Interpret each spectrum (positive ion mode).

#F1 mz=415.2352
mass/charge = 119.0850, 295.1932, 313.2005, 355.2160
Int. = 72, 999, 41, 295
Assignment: Ion C18H39O8S+; neutral C18H38O8S, RDBE 0; structure open. Retention time: 135 s.
Peak formulas, by exact mass: 119.0850: C9H11+ | 295.1932: C14H31O4S+ | 313.2005: C17H29O5+ | 355.2160: C16H35O6S+ (loss of C2H4O2)

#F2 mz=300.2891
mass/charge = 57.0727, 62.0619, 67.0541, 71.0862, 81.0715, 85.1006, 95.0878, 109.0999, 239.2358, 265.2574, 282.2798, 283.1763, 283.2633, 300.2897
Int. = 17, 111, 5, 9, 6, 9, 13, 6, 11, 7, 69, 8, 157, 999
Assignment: Likely formula C18H37NO2 ([M+H]+, ion C18H38NO2+). Retention time: 137 s.
Peak formulas, by exact mass: 71.0862: C5H11+ | 85.1006: C6H13+ | 239.2358: C16H31O+ (loss of C2H7NO) | 282.2798: C18H36NO+ (loss of H2O) | 283.2633: C18H35O2+ (loss of NH3) | 300.2897: precursor
Ranked candidates for C18H37NO2 [M+H]+: Palmitoylethanolamide, CCCCCCCCCCCCCCCC(=O)NCCO 0.30 | 2-aminoethyl hexadecanoate, CCCCCCCCCCCCCCCC(=O)OCCN 0.05 | other 0.65

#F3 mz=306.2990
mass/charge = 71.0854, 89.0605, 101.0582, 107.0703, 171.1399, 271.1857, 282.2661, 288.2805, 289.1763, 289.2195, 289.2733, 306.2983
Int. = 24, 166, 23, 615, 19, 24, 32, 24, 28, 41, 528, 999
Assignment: Likely formula C17H36O3 ([M+NH4]+, ion C17H40NO3+). Retention time: 137 s.
Peak formulas, by exact mass: 107.0703: C4H11O3+ | 289.2733: C17H37O3+ (loss of NH3) | 306.2983: precursor
Ranked candidates for C17H36O3 [M+NH4]+: 2-(2-tridecoxyethoxy)ethanol, CCCCCCCCCCCCCOCCOCCO 0.44 | 2-[2-(11-methyldodecoxy)ethoxy]ethanol, CC(C)CCCCCCCCCCOCCOCCO 0.03 | other 0.53

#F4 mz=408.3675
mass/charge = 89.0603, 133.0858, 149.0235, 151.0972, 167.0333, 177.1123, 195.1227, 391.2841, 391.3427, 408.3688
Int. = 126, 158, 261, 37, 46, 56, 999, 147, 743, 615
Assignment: Likely formula C22H46O5 ([M+NH4]+, ion C22H50NO5+). Retention time: 156 s.
Peak formulas, by exact mass: 195.1227: C8H19O5+ | 391.3427: C22H47O5+ (loss of NH3) | 408.3688: precursor
Ranked candidates for C22H46O5 [M+NH4]+: 2-[2-[2-(2-tetradecoxyethoxy)ethoxy]ethoxy]ethanol, CCCCCCCCCCCCCCOCCOCCOCCOCCO 0.50 | other 0.50

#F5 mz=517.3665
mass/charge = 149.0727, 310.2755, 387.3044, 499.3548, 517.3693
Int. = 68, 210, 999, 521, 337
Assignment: Likely formula C27H52N2O5S ([M+H]+, ion C27H53N2O5S+). Likely class: Fatty Acyls. Retention time: 189 s.
Peak formulas, by exact mass: 310.2755: C19H36NO2+ | 387.3044: C21H43N2O2S+ | 499.3548: C27H51N2O4S+ (loss of H2O) | 517.3693: precursor
Ranked candidates for C27H52N2O5S [M+H]+: CCCCCCCCCCCCCCCC(=O)SCCNC(=O)CCNC(=O)C(O)C(C)(C)CO (in silico) 0.17 | other 0.83

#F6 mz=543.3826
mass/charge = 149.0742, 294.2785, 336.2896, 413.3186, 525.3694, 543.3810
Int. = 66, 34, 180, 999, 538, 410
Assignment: Likely formula C29H54N2O5S ([M+H]+, ion C29H55N2O5S+). Likely class: Fatty Acyls. Retention time: 197 s.
Peak formulas, by exact mass: 149.0742: C5H13N2OS+ | 336.2896: C21H38NO2+ | 525.3694: C29H53N2O4S+ (loss of H2O) | 543.3810: precursor
Ranked candidates for C29H54N2O5S [M+H]+: CCCCCCCCC=CCCCCCCCC(=O)SCCNC(=O)CCNC(=O)C(O)C(C)(C)CO (in silico) 0.17 | other 0.83

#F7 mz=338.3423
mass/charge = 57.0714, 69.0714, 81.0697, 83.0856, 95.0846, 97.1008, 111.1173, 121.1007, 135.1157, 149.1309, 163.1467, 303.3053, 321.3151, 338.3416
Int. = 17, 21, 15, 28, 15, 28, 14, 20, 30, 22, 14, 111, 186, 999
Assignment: Ion formula C22H44NO+; adduct and structure open. Retention time: 271 s.
Peak formulas, by exact mass: 81.0697: C6H9+ | 83.0856: C6H11+ | 95.0846: C7H11+ | 97.1008: C7H13+ | 111.1173: C8H15+ | 121.1007: C9H13+ | 303.3053: C22H39+ (loss of H2O + NH3) | 321.3151: C22H41O+ (loss of NH3) | 338.3416: precursor

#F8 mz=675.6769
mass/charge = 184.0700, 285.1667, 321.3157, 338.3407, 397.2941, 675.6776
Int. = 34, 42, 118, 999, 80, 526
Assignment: Ion formula C44H87N2O2+; adduct and structure open. Retention time: 272 s.
Peak formulas, by exact mass: 321.3157: C22H41O+ | 338.3407: C22H44NO+ | 675.6776: precursor

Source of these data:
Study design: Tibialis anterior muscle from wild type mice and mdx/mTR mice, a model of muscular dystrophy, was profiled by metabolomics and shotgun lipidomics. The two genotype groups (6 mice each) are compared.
Run type: pooled QC
Method: positive mode
Dataset: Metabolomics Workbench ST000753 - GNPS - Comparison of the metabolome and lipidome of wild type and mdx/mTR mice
Keywords: Metabolomics Workbench, ST000753, MS analysis
